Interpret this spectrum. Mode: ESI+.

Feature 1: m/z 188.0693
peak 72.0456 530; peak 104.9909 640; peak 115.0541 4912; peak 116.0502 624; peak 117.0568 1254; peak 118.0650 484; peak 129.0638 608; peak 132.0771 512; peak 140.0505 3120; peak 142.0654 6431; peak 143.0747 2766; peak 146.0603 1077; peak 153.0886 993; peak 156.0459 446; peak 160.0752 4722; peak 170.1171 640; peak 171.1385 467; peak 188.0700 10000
Tentative composition C11H10NO2+. Retention time: 0.5 min.
Peak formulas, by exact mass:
  188.0700 precursor
  160.0752 C10H10NO+
  146.0603 C9H8NO+
  142.0654 C10H8N+
  140.0505 C10H6N+
  118.0650 C8H8N+
  116.0502 C8H6N+
  115.0541 C9H7+

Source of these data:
Species: Mus musculus
This injection: material: plasma; treatment: control diet; strain: C57BL/6; time: 16 weeks of age
Dataset: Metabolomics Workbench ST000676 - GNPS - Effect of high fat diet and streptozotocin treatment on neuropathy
